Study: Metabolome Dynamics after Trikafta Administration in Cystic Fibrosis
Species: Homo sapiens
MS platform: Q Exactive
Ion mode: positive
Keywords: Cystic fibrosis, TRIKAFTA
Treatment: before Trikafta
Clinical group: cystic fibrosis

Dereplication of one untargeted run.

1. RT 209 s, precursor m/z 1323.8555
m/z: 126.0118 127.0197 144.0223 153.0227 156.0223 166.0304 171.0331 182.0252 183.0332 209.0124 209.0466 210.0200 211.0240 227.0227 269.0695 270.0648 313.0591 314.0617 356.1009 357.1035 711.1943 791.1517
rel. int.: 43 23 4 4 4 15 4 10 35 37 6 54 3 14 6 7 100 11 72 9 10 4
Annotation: Unknown.

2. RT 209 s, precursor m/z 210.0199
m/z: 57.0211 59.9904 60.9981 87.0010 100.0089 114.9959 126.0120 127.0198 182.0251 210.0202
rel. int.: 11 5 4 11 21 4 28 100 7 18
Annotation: Unassigned.

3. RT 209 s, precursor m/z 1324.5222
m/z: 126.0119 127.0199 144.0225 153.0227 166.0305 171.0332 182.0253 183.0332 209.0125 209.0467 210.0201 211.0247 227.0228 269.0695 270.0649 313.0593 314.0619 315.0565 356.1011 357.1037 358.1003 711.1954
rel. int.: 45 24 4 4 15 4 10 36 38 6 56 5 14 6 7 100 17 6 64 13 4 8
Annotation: No confident match or formula.

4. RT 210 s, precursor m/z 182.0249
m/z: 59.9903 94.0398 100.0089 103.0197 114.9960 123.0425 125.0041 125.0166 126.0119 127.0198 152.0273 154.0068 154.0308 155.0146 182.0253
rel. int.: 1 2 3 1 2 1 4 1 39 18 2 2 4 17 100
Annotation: No annotation.

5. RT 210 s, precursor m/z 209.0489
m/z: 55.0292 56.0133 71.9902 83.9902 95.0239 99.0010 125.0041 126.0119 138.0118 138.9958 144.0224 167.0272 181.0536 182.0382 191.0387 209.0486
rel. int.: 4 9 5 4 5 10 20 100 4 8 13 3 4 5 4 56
assignment: - [C2H2NO+] [C2H2NS+] [C3H2NS+] [C4H3N2O+] [C3H3N2S+] [C4H3N3S+•] [C4H4N3S+] [C5H4N3S+] [C5H3N2OS+] [C4H6N3OS+] - - [C7H8N3OS+] - [C8H9N4OS+ (precursor)]
Annotation: The ion is C8H9N4OS+. (p = 0.99)

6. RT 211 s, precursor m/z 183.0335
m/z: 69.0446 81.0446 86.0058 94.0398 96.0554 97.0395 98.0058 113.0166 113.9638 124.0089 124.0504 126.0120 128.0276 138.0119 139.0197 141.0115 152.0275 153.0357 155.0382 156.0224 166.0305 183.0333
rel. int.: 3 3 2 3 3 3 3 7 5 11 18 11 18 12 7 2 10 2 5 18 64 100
assignment: [C3H5N2+] [C4H5N2+] - [C4H4N3+] [C4H6N3+] [C4H5N2O+] [C4H4NS+] [C4H5N2S+] - [C5H4N2S+•] [C5H6N3O+] [C4H4N3S+] [C4H6N3S+] [C5H4N3S+] [C5H5N3S+•] - - - [C5H7N4S+] [C5H6N3OS+] [C6H6N4S+•] [C6H7N4OS+ (precursor)]
Annotation: The ion is C6H7N4OS+. (p = 1.00)

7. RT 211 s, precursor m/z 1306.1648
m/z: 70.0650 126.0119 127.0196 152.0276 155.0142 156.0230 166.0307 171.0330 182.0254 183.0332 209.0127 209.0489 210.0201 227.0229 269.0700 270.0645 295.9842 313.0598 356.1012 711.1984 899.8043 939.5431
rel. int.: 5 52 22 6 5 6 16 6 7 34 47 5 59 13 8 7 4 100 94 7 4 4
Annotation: Unknown.

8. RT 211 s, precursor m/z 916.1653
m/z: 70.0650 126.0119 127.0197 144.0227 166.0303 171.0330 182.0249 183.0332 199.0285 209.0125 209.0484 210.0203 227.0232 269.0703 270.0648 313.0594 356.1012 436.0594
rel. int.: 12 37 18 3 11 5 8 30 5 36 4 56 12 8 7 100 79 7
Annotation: No confident match or formula.

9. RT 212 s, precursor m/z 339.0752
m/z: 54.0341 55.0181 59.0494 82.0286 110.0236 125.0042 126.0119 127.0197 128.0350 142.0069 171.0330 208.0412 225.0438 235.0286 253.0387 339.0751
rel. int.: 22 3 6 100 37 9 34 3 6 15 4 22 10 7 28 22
assignment: [C3H4N+] - [C3H7O+] [C4H4NO+] [C5H4NO2+] - [C4H4N3S+] - [C5H6NO3+] [C4H4N3OS+] - - [C8H9N4O2S+] [C9H7N4O2S+] [C9H9N4O3S+] [C13H15N4O5S+ (precursor)]
Annotation: The ion is C13H15N4O5S+. This ion alone may not settle the call. (p = 0.91)

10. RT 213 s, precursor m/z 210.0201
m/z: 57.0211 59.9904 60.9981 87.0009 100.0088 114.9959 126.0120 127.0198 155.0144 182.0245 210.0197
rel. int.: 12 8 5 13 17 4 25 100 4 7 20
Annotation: No confident match or formula.

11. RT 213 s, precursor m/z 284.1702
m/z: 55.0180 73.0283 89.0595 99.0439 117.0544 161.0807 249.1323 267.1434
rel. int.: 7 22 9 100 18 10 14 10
assignment: [C3H3O+] [C3H5O2+] [C4H9O2+] [C5H7O2+] [C5H9O3+] - [C11H21O6+] [C11H23O7+]
Annotation: The ion is C11H26NO7+. (p = 1.00)

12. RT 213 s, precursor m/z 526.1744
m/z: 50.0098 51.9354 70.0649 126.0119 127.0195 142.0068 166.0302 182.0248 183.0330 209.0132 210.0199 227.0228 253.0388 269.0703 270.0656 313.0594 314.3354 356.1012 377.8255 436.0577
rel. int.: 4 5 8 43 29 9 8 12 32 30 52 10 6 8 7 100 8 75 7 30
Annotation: Unknown.

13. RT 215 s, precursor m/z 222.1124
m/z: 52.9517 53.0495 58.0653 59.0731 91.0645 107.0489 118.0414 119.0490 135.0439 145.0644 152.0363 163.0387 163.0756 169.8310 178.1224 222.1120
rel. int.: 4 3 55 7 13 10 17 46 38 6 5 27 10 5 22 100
assignment: - - [C3H8N+] - - [C7H7O+] [C8H6O+•] [C8H7O+] [C8H7O2+] [C10H9O+] - [C9H7O3+] [C10H11O2+] - [C11H16NO+] [C12H16NO3+ (precursor)]
Annotation: The ion is C12H16NO3+. (p = 1.00)

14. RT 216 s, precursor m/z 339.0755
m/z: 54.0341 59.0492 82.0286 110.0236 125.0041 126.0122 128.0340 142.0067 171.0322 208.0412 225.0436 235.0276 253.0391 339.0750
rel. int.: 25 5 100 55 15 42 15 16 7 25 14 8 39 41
assignment: [C3H4N+] [C3H7O+] [C4H4NO+] [C5H4NO2+] [C4H3N3S+•] [C4H4N3S+] [C5H6NO3+] [C4H4N3OS+] - - [C8H9N4O2S+] [C9H7N4O2S+] [C9H9N4O3S+] [C13H15N4O5S+ (precursor)]
Annotation: The ion is C13H15N4O5S+. This ion alone may not settle the call. (p = 0.91)

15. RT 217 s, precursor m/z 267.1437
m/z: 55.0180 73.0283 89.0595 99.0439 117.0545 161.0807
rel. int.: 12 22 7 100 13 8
assignment: [C3H3O+] [C3H5O2+] [C4H9O2+] [C5H7O2+] [C5H9O3+] [C7H13O4+]
Annotation: Likely formula C11H22O7 ([M+H]+, ion C11H23O7+). (p = 0.99).
Possible structures for C11H22O7 [M+H]+ (probability): 0.04 O=C(O)CCOCCOCCOCCOCCO (in silico); 0.03 O=C(CCO)OCCOCCOCCOCCO (in silico); 0.03 O=C(CCOCCO)OCCOCCOCCO (in silico); 0.90 not listed

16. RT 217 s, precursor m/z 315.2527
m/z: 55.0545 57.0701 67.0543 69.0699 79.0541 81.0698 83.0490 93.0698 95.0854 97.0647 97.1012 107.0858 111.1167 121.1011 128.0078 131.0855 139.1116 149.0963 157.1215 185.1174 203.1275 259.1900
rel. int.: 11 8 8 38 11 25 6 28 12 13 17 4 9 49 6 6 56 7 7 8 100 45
assignment: [C4H7+] [C4H9+ (piece *CCCC)] [C5H7+] [C5H9+] [C6H7+] [C6H9+] [C5H7O+] [C7H9+] [C7H11+] [C6H9O+] [C7H13+] [C8H11+] [C8H15+] [C9H13+] - [C10H11+] [C9H15O+] [C10H13O+] [C9H17O2+ (piece *CCCCC(=O)OCCCC)] [C10H17O3+] [C10H19O4+] [C14H27O4+ (piece *OC(=O)CCCCCCCCC(=O)OCCCC)]
Annotation: Putatively Dibutyl sebacate (C18H34O4, [M+H]+): C(=O)(CCCCCCCCC(=O)OCCCC)OCCCC Isomers are not excluded. Class: Fatty Acyls.

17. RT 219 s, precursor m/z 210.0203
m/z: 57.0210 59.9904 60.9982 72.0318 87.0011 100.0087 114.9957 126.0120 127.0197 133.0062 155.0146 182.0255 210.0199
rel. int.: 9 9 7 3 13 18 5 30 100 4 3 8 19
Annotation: No confident match or formula.

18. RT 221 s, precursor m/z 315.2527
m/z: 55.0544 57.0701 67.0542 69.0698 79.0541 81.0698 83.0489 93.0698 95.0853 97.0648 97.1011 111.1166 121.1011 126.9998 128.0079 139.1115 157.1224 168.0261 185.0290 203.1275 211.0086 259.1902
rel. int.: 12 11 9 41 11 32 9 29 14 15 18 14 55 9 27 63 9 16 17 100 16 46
assignment: [C4H7+] [C4H9+ (piece *CCCC)] [C5H7+] [C5H9+] [C6H7+] [C6H9+] [C5H7O+] [C7H9+] [C7H11+] [C6H9O+] [C7H13+] [C8H15+] [C9H13+] - - [C9H15O+] [C9H17O2+ (piece *CCCCC(=O)OCCCC)] - - [C10H19O4+] - [C14H27O4+ (piece *OC(=O)CCCCCCCCC(=O)OCCCC)]
Annotation: Level 2: Dibutyl sebacate | C18H34O4 | [M+H]+ | CCCCOC(=O)CCCCCCCCC(=O)OCCCC

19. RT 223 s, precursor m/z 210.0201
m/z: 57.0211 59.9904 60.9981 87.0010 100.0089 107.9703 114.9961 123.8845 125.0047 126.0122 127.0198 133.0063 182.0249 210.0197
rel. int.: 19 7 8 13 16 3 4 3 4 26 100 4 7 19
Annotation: No confident match or formula.

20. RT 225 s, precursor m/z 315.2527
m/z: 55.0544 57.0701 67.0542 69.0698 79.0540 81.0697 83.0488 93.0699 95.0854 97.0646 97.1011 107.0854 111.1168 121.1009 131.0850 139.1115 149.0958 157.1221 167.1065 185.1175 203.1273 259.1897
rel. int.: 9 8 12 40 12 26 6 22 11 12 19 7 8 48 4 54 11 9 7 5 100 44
assignment: [C4H7+] [C4H9+ (piece *CCCC)] [C5H7+] [C5H9+] [C6H7+] [C6H9+] [C5H7O+] [C7H9+] [C7H11+] [C6H9O+] [C7H13+] [C8H11+] [C8H15+] [C9H13+] [C10H11+] [C9H15O+] [C10H13O+] [C9H17O2+ (piece *CCCCC(=O)OCCCC)] [C10H15O2+] [C10H17O3+] [C10H19O4+] [C14H27O4+ (piece *OC(=O)CCCCCCCCC(=O)OCCCC)]
Annotation: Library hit: Dibutyl sebacate; C18H34O4; [M+H]+; CCCCOC(=O)CCCCCCCCC(=O)OCCCC. Stereochemistry is not determined.

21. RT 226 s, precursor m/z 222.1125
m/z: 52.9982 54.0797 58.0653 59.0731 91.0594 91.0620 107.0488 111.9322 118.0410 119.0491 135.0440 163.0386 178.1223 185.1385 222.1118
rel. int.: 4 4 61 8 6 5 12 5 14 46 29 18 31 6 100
assignment: - - [C3H8N+] - - - [C7H7O+] - [C8H6O+•] [C8H7O+] [C8H7O2+] [C9H7O3+] [C11H16NO+] - [C12H16NO3+ (precursor)]
Annotation: The ion is C12H16NO3+. (p = 1.00)

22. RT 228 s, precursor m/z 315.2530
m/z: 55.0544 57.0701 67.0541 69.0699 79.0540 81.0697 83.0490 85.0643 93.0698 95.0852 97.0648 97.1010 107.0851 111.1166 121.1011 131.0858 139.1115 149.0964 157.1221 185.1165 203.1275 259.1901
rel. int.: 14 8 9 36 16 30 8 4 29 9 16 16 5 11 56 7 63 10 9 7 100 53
assignment: [C4H7+] [C4H9+ (piece *CCCC)] [C5H7+] [C5H9+] [C6H7+] [C6H9+] [C5H7O+] - [C7H9+] [C7H11+] [C6H9O+] [C7H13+] [C8H11+] [C8H15+] [C9H13+] [C10H11+] [C9H15O+] [C10H13O+] [C9H17O2+ (piece *CCCCC(=O)OCCCC)] [C10H17O3+] [C10H19O4+] [C14H27O4+ (piece *OC(=O)CCCCCCCCC(=O)OCCCC)]
Annotation: Dibutyl sebacate, C18H34O4, [M+H]+, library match (level 2). SMILES CCCCOC(=O)CCCCCCCCC(=O)OCCCC A positional isomer or stereoisomer could give the same spectrum. Belongs to Fatty Acyls.

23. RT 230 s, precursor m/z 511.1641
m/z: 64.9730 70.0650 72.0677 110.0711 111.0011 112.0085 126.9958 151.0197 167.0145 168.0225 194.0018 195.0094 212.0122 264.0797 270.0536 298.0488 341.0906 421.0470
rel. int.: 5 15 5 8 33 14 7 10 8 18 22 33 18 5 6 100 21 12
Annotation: Unknown.

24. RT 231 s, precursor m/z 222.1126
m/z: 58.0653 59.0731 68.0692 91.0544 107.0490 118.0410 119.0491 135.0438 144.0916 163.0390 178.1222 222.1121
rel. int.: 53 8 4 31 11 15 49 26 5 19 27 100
assignment: [C3H8N+] - - [C7H7+] [C7H7O+] [C8H6O+•] [C8H7O+] [C8H7O2+] - [C9H7O3+] [C11H16NO+] [C12H16NO3+ (precursor)]
Annotation: The ion is C12H16NO3+. (p = 1.00)

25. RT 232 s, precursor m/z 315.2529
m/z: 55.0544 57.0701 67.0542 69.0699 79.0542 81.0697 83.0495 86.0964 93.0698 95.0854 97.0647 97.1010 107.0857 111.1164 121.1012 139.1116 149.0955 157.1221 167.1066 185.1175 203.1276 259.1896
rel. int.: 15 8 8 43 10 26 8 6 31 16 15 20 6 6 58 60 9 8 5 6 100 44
assignment: [C4H7+] [C4H9+ (piece *CCCC)] [C5H7+] [C5H9+] [C6H7+] [C6H9+] [C5H7O+] - [C7H9+] [C7H11+] [C6H9O+] [C7H13+] [C8H11+] [C8H15+] [C9H13+] [C9H15O+] [C10H13O+] [C9H17O2+ (piece *CCCCC(=O)OCCCC)] [C10H15O2+] [C10H17O3+] [C10H19O4+] [C14H27O4+ (piece *OC(=O)CCCCCCCCC(=O)OCCCC)]
Annotation: C18H34O4, seen as [M+H]+. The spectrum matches Dibutyl sebacate, CCCCOC(=O)CCCCCCCCC(=O)OCCCC (MSI level 2). Class: Lipids and lipid-like molecules > Fatty Acyls.
